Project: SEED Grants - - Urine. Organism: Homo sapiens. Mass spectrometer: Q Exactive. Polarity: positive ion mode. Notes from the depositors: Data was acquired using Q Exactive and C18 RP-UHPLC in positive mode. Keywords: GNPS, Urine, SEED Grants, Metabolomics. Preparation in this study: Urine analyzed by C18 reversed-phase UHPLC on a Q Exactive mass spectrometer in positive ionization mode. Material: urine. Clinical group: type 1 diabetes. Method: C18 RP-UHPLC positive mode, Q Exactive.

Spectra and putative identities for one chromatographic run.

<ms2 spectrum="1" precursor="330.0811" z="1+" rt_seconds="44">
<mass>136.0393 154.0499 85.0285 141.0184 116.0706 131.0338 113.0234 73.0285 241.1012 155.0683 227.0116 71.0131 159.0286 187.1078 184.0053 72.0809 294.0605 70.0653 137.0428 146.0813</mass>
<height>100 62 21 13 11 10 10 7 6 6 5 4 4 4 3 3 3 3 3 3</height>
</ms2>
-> Likely formula C13H15NO9 ([M+H]+, ion C13H16NO9+).
Peak formulas, by exact mass: 154.0499 C7H8NO3+; 141.0184 C6H5O4+; 136.0393 C7H6NO2+; 131.0338 C5H7O4+; 116.0706 C5H10NO2+; 113.0234 C5H5O3+; 85.0285 C4H5O2+; 73.0285 C3H5O2+; 71.0131 C3H3O2+

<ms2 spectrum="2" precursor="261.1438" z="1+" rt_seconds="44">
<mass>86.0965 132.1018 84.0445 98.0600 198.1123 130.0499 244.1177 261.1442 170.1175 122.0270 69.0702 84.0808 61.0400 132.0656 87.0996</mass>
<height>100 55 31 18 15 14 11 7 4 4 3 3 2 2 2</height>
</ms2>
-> Putatively gamma-Glutamylleucine (C11H20N2O5, [M+H]+): CC(C)CC(NC(=O)CCC(N)C(=O)O)C(=O)O A positional isomer or stereoisomer could give the same spectrum.
Peak formulas, by exact mass: 261.1442 precursor; 244.1177 C11H18NO5+; 198.1123 C10H16NO3+; 170.1175 C9H16NO2+; 132.1018 C6H14NO2+; 130.0499 C5H8NO3+; 86.0965 C5H12N+; 84.0445 C4H6NO+

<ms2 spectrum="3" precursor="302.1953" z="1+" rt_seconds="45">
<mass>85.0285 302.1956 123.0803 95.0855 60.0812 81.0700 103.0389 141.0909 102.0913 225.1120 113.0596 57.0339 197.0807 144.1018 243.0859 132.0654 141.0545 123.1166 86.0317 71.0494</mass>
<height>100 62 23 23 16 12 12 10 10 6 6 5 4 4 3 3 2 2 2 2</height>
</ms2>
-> Fragments are those of a acylcarnitine. Mass fits CAR 8:1;O, C15H27NO5, as [M+H]+.
Peak formulas, by exact mass: 302.1956 precursor; 225.1120 C12H17O4+; 141.0909 C8H13O2+; 123.0803 C8H11O+; 113.0596 C6H9O2+; 103.0389 C4H7O3+; 102.0913 C5H12NO+; 95.0855 C7H11+; 85.0285 C4H5O2+; 81.0700 C6H9+; 60.0812 C3H10N+; 57.0339 C3H5O+

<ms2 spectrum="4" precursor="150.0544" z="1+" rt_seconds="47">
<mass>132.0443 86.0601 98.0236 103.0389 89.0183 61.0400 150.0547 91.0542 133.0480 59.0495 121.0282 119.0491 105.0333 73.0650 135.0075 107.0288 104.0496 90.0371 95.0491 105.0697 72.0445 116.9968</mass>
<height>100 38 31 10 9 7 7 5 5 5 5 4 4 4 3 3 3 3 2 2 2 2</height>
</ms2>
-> Ion formula C8H8NO2+; adduct and structure open.
Peak formulas, by exact mass: 150.0547 precursor; 132.0443 C8H6NO+; 121.0282 C7H5O2+; 98.0236 C4H4NO2+; 91.0542 C7H7+

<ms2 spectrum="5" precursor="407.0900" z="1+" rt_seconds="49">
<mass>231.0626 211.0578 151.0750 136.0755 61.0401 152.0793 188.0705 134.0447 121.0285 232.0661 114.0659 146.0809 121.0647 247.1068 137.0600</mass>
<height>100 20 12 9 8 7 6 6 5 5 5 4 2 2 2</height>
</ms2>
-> No annotation.

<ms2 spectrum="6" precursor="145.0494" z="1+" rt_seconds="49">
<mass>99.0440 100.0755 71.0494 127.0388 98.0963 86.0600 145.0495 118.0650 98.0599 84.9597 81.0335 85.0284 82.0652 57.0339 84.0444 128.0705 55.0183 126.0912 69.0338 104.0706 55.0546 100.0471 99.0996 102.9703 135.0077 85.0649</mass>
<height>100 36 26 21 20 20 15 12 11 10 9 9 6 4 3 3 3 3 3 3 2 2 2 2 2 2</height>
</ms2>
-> Ion formula C6H9O4+; adduct and structure open.
Peak formulas, by exact mass: 145.0495 precursor; 127.0388 C6H7O3+; 99.0440 C5H7O2+; 85.0284 C4H5O2+; 81.0335 C5H5O+; 71.0494 C4H7O+

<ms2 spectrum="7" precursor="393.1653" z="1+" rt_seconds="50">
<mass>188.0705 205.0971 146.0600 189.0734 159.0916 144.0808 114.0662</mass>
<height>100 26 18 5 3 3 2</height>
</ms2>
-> Unknown.

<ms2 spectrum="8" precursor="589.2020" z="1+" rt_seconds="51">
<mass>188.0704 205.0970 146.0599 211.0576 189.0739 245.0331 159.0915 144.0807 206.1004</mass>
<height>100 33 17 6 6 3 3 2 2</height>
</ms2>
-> No confident match or formula.
